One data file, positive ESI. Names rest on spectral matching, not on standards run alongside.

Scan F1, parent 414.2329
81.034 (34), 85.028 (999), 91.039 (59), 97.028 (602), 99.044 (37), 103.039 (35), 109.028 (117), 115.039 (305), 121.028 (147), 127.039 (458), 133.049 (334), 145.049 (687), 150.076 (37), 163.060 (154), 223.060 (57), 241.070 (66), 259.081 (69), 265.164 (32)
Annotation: Ion C17H36NO10+, likely [M+NH4]+ of C17H32O10; structure open. Class: Fatty Acyls. Estimated probability 1.00. RT 140 s.
Candidates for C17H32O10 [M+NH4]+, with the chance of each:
  hexyl 6-O-pentopyranosylhexopyranoside, CCCCCCOC1OC(COC2OCC(O)C(O)C2O)C(O)C(O)C1O (0.42)
  1-Hexanol arabinosylglucoside, CCCCCCOC1OC(COC2OC(CO)C(O)C2O)C(O)C(O)C1O (0.09)
  not listed (0.49)
Peak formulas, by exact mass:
  223.060 C11H11O5+
  163.060 C6H11O5+
  145.049 C6H9O4+
  133.049 C5H9O4+
  127.039 C6H7O3+
  121.028 C7H5O2+
  115.039 C5H7O3+
  109.028 C6H5O2+
  97.028 C5H5O2+
  91.039 C3H7O3+
  85.028 C4H5O2+

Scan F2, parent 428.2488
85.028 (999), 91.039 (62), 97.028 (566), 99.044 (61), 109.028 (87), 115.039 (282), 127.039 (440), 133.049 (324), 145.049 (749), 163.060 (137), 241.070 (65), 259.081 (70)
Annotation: Ion C18H38NO10+, likely [M+NH4]+ of C18H34O10; structure open. Class: Fatty Acyls. Estimated probability 1.00. RT 164 s.
Peak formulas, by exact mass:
  163.060 C6H11O5+
  145.049 C6H9O4+
  133.049 C5H9O4+
  127.039 C6H7O3+
  115.039 C5H7O3+
  109.028 C6H5O2+
  99.044 C5H7O2+
  97.028 C5H5O2+
  91.039 C3H7O3+
  85.028 C4H5O2+

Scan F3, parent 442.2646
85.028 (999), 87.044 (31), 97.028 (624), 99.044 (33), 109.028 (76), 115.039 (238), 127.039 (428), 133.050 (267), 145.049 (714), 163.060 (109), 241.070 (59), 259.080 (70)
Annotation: Putatively 2-octoxy-6-[[(2S,3R,4S,5R)-3,4,5-trihydroxyoxan-2-yl]oxymethyl]oxane-3,4,5-triol (C19H36O10, [M+NH4]+): CCCCCCCCOC1OC(COC2OCC(O)C(O)C2O)C(O)C(O)C1O Isomers are not excluded. Belongs to Lipids and lipid-like molecules / Fatty Acyls. RT 178 s.
Peak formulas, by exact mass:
  241.070 C11H13O6+
  163.060 C6H11O5+
  145.049 C6H9O4+
  133.050 C5H9O4+
  127.039 C6H7O3+
  115.039 C5H7O3+
  109.028 C6H5O2+
  99.044 C5H7O2+
  97.028 C5H5O2+
  87.044 C4H7O2+
  85.028 C4H5O2+

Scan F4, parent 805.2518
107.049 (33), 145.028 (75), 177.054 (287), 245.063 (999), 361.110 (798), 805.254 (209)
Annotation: Unknown. RT 181 s.

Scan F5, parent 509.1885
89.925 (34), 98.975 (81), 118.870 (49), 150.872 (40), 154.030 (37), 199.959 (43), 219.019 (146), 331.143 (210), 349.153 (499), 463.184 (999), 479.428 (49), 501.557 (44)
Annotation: No annotation. RT 184 s.

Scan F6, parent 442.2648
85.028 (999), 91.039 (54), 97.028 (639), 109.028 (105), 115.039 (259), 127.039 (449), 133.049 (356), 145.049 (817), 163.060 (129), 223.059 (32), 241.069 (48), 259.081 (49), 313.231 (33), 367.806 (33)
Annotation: [M+NH4]+ of 2-octoxy-6-[[(2S,3R,4S,5R)-3,4,5-trihydroxyoxan-2-yl]oxymethyl]oxane-3,4,5-triol (C19H36O10); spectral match. CCCCCCCCOC1OC(COC2OCC(O)C(O)C2O)C(O)C(O)C1O Regioisomers cannot be ruled out by MS2. (Fatty Acyls). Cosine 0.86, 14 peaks. RT 189 s.
Peak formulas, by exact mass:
  223.059 C11H11O5+
  163.060 C6H11O5+
  145.049 C6H9O4+
  133.049 C5H9O4+
  127.039 C6H7O3+
  115.039 C5H7O3+
  109.028 C6H5O2+
  97.028 C5H5O2+
  91.039 C3H7O3+
  85.028 C4H5O2+

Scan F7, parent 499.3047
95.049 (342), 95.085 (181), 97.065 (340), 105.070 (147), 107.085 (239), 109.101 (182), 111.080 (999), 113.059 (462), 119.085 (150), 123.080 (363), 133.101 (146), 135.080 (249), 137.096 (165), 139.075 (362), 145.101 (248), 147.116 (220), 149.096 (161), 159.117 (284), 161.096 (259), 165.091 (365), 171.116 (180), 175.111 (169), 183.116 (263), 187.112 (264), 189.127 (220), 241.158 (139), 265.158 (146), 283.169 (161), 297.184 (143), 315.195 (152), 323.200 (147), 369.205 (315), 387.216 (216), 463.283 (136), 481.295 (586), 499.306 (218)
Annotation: Ion formula C30H43O6+; adduct and structure open. Class: Steroids and steroid derivatives. Estimated probability 1.00. RT 192 s.
Peak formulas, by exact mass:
  499.306 C30H43O6+ precursor
  481.295 C30H41O5+ loss of H2O
  463.283 C30H39O4+ loss of 2 H2O
  387.216 C23H31O5+
  369.205 C23H29O4+
  323.200 C22H27O2+
  315.195 C20H27O3+
  297.184 C20H25O2+
  283.169 C19H23O2+
  265.158 C19H21O+
  241.158 C17H21O+
  189.127 C13H17O+
  187.112 C13H15O+
  183.116 C14H15+
  175.111 C12H15O+
  171.116 C13H15+
  165.091 C10H13O2+
  161.096 C11H13O+
  159.117 C12H15+
  149.096 C10H13O+
  147.116 C11H15+
  145.101 C11H13+
  139.075 C8H11O2+
  137.096 C9H13O+
  135.080 C9H11O+
  133.101 C10H13+
  123.080 C8H11O+
  119.085 C9H11+
  113.059 C6H9O2+
  111.080 C7H11O+
  109.101 C8H13+
  107.085 C8H11+
  105.070 C8H9+
  97.065 C6H9O+
  95.085 C7H11+
  95.049 C6H7O+

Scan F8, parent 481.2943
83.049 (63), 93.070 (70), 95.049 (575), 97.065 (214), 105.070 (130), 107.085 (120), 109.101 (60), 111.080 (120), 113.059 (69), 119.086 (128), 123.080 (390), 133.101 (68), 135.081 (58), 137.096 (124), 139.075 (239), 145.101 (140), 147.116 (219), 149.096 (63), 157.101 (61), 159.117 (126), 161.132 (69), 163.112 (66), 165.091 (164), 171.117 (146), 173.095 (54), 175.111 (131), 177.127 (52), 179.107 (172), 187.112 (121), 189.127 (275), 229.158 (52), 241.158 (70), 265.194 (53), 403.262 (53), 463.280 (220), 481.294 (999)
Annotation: Ion formula C30H41O5+; adduct and structure open. Class: Steroids and steroid derivatives. May be an in-source fragment. Estimated probability 1.00. RT 193 s.
Peak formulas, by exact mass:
  481.294 C30H41O5+ precursor
  403.262 C28H35O2+ loss of C2H6O3
  265.194 C20H25+
  241.158 C17H21O+
  229.158 C16H21O+
  189.127 C13H17O+
  187.112 C13H15O+
  179.107 C11H15O2+
  177.127 C12H17O+
  175.111 C12H15O+
  173.095 C12H13O+
  171.117 C13H15+
  165.091 C10H13O2+
  163.112 C11H15O+
  161.132 C12H17+
  159.117 C12H15+
  157.101 C12H13+
  149.096 C10H13O+
  147.116 C11H15+
  145.101 C11H13+
  139.075 C8H11O2+
  137.096 C9H13O+
  135.081 C9H11O+
  133.101 C10H13+
  123.080 C8H11O+
  119.086 C9H11+
  113.059 C6H9O2+
  111.080 C7H11O+
  109.101 C8H13+
  107.085 C8H11+
  105.070 C8H9+
  97.065 C6H9O+
  95.049 C6H7O+
  93.070 C7H9+
  83.049 C5H7O+

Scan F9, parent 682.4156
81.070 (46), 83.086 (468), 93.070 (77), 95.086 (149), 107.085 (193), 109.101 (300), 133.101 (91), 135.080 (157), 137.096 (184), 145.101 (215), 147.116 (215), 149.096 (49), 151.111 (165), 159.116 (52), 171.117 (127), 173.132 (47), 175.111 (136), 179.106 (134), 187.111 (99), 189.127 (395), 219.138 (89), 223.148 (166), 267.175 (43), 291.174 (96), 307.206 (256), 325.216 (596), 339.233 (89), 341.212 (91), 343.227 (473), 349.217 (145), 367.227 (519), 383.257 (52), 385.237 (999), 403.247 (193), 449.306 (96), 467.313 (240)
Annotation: Ion C36H60NO11+, likely [M+NH4]+ of C36H56O11; structure open. Class: Steroids and steroid derivatives. Estimated probability 0.99. RT 200 s.
Peak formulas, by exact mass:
  403.247 C24H35O5+
  385.237 C24H33O4+
  383.257 C25H35O3+
  367.227 C24H31O3+
  349.217 C24H29O2+
  343.227 C22H31O3+
  341.212 C22H29O3+
  325.216 C22H29O2+
  307.206 C22H27O+
  291.174 C21H23O+
  223.148 C17H19+
  219.138 C14H19O2+
  189.127 C13H17O+
  187.111 C13H15O+
  179.106 C11H15O2+
  175.111 C12H15O+
  173.132 C13H17+
  171.117 C13H15+
  159.116 C12H15+
  151.111 C10H15O+
  149.096 C10H13O+
  147.116 C11H15+
  145.101 C11H13+
  137.096 C9H13O+
  135.080 C9H11O+
  133.101 C10H13+
  109.101 C8H13+
  107.085 C8H11+
  95.086 C7H11+
  93.070 C7H9+
  83.086 C6H11+
  81.070 C6H9+

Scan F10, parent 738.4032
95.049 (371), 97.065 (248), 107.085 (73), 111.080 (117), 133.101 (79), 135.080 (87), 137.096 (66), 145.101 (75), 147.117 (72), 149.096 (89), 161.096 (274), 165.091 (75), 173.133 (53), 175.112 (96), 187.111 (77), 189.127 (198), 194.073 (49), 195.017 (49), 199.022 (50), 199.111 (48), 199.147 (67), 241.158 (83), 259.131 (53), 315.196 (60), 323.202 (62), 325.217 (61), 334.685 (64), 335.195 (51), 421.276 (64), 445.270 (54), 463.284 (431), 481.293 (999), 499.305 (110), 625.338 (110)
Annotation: Formula C38H56O13, ion [M+NH4]+. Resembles Cucurbitacin B 2-O-beta-D-glucoside (CC(=O)OC(C)(C)C=CC(=O)C(C)(O)C1C(O)CC2(C)C3CC=C4C(CC(OC5OC(CO)C(O)C(O)C5O)C(=O)C4(C)C)C3(C)C(=O)CC12C) but not peak for peak; possibly an isomer. Class: Lipids and lipid-like molecules > Steroids and steroid derivatives. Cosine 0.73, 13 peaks. RT 205 s.
Peak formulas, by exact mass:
  499.305 C30H43O6+
  481.293 C30H41O5+
  325.217 C22H29O2+
  241.158 C17H21O+
  189.127 C13H17O+
  175.112 C12H15O+
  161.096 C11H13O+
  111.080 C7H11O+
  97.065 C6H9O+
  95.049 C6H7O+

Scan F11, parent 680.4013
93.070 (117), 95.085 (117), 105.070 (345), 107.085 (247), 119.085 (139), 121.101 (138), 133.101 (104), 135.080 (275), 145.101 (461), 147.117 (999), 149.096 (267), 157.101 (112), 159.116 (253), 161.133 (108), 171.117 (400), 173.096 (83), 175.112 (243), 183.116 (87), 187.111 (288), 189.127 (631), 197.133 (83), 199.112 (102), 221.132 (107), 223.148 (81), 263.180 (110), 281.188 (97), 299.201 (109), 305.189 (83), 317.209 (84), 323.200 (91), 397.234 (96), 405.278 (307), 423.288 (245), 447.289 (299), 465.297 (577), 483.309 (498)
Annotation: Ion C36H58NO11+, likely [M+NH4]+ of C36H54O11; structure open. Estimated probability 0.92. RT 213 s.
Peak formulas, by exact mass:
  483.309 C30H43O5+
  423.288 C28H39O3+
  323.200 C22H27O2+
  305.189 C22H25O+
  299.201 C20H27O2+
  263.180 C20H23+
  223.148 C17H19+
  221.132 C17H17+
  199.112 C14H15O+
  197.133 C15H17+
  189.127 C13H17O+
  187.111 C13H15O+
  183.116 C14H15+
  175.112 C12H15O+
  173.096 C12H13O+
  171.117 C13H15+
  161.133 C12H17+
  159.116 C12H15+
  157.101 C12H13+
  149.096 C10H13O+
  147.117 C11H15+
  145.101 C11H13+
  135.080 C9H11O+
  133.101 C10H13+
  121.101 C9H13+
  119.085 C9H11+
  107.085 C8H11+
  105.070 C8H9+
  95.085 C7H11+
  93.070 C7H9+

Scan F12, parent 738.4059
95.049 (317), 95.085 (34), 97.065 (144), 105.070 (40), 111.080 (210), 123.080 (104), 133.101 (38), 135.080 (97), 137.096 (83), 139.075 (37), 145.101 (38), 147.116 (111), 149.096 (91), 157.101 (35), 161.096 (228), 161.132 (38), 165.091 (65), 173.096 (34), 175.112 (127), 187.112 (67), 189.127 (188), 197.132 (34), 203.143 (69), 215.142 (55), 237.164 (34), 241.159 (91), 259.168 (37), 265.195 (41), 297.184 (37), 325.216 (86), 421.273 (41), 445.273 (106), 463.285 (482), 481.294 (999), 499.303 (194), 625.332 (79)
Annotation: C38H56O13, [M+NH4]+: Cucurbitacin B 2-O-beta-D-glucoside or an isomer (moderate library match). CC(=O)OC(C)(C)C=CC(=O)C(C)(O)C1C(O)CC2(C)C3CC=C4C(CC(OC5OC(CO)C(O)C(O)C5O)C(=O)C4(C)C)C3(C)C(=O)CC12C. (Lipids and lipid-like molecules / Steroids and steroid derivatives). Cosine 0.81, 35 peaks. RT 213 s.
Peak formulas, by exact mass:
  481.294 C30H41O5+
  421.273 C28H37O3+
  325.216 C22H29O2+
  297.184 C20H25O2+
  265.195 C20H25+
  241.159 C17H21O+
  215.142 C15H19O+
  203.143 C14H19O+
  189.127 C13H17O+
  187.112 C13H15O+
  175.112 C12H15O+
  165.091 C10H13O2+
  161.132 C12H17+
  161.096 C11H13O+
  157.101 C12H13+
  149.096 C10H13O+
  147.116 C11H15+
  145.101 C11H13+
  139.075 C8H11O2+
  137.096 C9H13O+
  135.080 C9H11O+
  133.101 C10H13+
  123.080 C8H11O+
  111.080 C7H11O+
  97.065 C6H9O+
  95.085 C7H11+
  95.049 C6H7O+

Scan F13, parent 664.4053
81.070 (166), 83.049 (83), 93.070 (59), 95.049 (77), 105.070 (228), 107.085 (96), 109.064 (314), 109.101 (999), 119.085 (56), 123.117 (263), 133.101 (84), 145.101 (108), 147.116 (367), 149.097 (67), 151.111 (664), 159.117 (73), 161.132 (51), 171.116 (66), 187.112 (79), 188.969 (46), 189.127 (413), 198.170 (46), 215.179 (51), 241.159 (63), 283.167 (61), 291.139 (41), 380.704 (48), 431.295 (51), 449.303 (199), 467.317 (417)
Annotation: Ion formula C36H58NO10+; adduct and structure open. Estimated probability 0.92. RT 214 s.
Peak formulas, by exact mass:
  467.317 C33H41NO+•
  241.159 C17H21O+
  215.179 C16H23+
  189.127 C13H17O+
  187.112 C13H15O+
  171.116 C13H15+
  161.132 C12H17+
  159.117 C12H15+
  151.111 C10H15O+
  147.116 C11H15+
  145.101 C11H13+
  133.101 C10H13+
  123.117 C9H15+
  119.085 C9H11+
  109.101 C8H13+
  109.064 C7H9O+
  107.085 C8H11+
  105.070 C8H9+
  95.049 C6H7O+
  93.070 C7H9+
  83.049 C5H7O+
  81.070 C6H9+

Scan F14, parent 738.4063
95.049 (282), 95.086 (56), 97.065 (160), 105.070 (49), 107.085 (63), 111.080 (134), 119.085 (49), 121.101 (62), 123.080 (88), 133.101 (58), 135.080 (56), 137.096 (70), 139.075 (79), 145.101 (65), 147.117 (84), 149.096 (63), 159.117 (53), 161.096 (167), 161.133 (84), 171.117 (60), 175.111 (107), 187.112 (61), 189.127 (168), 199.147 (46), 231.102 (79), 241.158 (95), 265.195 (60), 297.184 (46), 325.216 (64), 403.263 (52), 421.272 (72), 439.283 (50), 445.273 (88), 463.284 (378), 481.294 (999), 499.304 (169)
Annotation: Level 2: Cucurbitacin B 2-O-beta-D-glucoside | C38H56O13 | [M+NH4]+ | CC(=O)OC(C)(C)C=CC(=O)C(C)(O)C1C(O)CC2(C)C3CC=C4C(CC(OC5OC(CO)C(O)C(O)C5O)C(=O)C4(C)C)C3(C)C(=O)CC12C A positional isomer or stereoisomer could give the same spectrum. Class: Lipids and lipid-like molecules / Steroids and steroid derivatives. RT 219 s.
Peak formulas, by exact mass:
  481.294 C30H41O5+
  421.272 C28H37O3+
  403.263 C28H35O2+
  325.216 C22H29O2+
  297.184 C20H25O2+
  265.195 C20H25+
  241.158 C17H21O+
  231.102 C14H15O3+
  199.147 C15H19+
  189.127 C13H17O+
  187.112 C13H15O+
  175.111 C12H15O+
  171.117 C13H15+
  161.133 C12H17+
  161.096 C11H13O+
  159.117 C12H15+
  149.096 C10H13O+
  147.117 C11H15+
  145.101 C11H13+
  139.075 C8H11O2+
  137.096 C9H13O+
  135.080 C9H11O+
  133.101 C10H13+
  123.080 C8H11O+
  121.101 C9H13+
  119.085 C9H11+
  111.080 C7H11O+
  107.085 C8H11+
  97.065 C6H9O+
  95.086 C7H11+
  95.049 C6H7O+

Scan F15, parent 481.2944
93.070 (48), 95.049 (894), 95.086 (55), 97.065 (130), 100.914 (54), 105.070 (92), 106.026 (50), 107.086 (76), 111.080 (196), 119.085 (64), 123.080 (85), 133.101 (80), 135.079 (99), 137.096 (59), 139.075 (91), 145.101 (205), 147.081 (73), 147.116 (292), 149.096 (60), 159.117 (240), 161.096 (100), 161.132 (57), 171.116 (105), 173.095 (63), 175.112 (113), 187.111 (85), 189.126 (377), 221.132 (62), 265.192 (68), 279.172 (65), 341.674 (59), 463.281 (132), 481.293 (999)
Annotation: Ion formula C30H41O5+; adduct and structure open. Class: Steroids and steroid derivatives. Estimated probability 1.00. RT 220 s.
Peak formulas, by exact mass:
  481.293 C30H41O5+ precursor
  221.132 C17H17+
  189.126 C13H17O+
  187.111 C13H15O+
  175.112 C12H15O+
  173.095 C12H13O+
  171.116 C13H15+
  161.132 C12H17+
  161.096 C11H13O+
  159.117 C12H15+
  149.096 C10H13O+
  147.116 C11H15+
  147.081 C10H11O+
  145.101 C11H13+
  139.075 C8H11O2+
  137.096 C9H13O+
  135.079 C9H11O+
  133.101 C10H13+
  123.080 C8H11O+
  119.085 C9H11+
  111.080 C7H11O+
  107.086 C8H11+
  105.070 C8H9+
  97.065 C6H9O+
  95.086 C7H11+
  95.049 C6H7O+
  93.070 C7H9+

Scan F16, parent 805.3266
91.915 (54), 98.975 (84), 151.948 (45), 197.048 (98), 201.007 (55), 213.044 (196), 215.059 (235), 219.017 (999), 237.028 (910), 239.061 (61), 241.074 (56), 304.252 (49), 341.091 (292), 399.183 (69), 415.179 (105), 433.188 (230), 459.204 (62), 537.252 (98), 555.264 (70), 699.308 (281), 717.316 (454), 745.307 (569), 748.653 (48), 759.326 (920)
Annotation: No confident match or formula. RT 222 s.

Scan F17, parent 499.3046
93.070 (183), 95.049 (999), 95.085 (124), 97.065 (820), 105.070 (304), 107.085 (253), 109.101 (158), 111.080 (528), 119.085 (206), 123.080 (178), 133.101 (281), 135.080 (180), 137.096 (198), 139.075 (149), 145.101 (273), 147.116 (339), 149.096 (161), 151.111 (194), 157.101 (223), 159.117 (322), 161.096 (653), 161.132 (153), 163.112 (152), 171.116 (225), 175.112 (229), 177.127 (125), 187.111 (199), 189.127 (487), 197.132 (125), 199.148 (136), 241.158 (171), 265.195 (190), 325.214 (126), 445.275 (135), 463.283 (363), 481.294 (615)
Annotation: Ion formula C30H43O6+; adduct and structure open. Class: Steroids and steroid derivatives. Estimated probability 1.00. RT 223 s.
Peak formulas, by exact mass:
  481.294 C30H41O5+ loss of H2O
  463.283 C30H39O4+ loss of 2 H2O
  325.214 C22H29O2+
  265.195 C20H25+
  241.158 C17H21O+
  199.148 C15H19+
  197.132 C15H17+
  189.127 C13H17O+
  187.111 C13H15O+
  177.127 C12H17O+
  175.112 C12H15O+
  171.116 C13H15+
  163.112 C11H15O+
  161.132 C12H17+
  161.096 C11H13O+
  159.117 C12H15+
  157.101 C12H13+
  151.111 C10H15O+
  149.096 C10H13O+
  147.116 C11H15+
  145.101 C11H13+
  139.075 C8H11O2+
  137.096 C9H13O+
  135.080 C9H11O+
  133.101 C10H13+
  123.080 C8H11O+
  119.085 C9H11+
  111.080 C7H11O+
  109.101 C8H13+
  107.085 C8H11+
  105.070 C8H9+
  97.065 C6H9O+
  95.085 C7H11+
  95.049 C6H7O+
  93.070 C7H9+

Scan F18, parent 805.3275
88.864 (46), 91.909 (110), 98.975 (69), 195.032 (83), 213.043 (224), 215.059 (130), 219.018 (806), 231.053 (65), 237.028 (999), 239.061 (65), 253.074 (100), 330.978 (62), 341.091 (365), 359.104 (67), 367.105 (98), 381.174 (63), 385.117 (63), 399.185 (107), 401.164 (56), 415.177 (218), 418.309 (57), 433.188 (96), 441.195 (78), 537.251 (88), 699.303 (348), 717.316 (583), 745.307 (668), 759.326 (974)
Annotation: No annotation. RT 224 s.

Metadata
Organism or sample type: Cucumis melo and Bacillus subtilis
Mass spectrometer: Q Exactive
Preparation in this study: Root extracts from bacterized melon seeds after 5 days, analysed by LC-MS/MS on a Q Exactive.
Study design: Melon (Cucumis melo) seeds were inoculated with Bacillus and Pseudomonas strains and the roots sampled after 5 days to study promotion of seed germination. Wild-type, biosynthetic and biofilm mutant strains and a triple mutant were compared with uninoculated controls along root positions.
Sample metadata: strain: FZB42; genotype: fen knockout; time: 5 days; material: seed root; setting: root position: extremo
Study: Bacterized roots 3
Tags: bacterial interactions
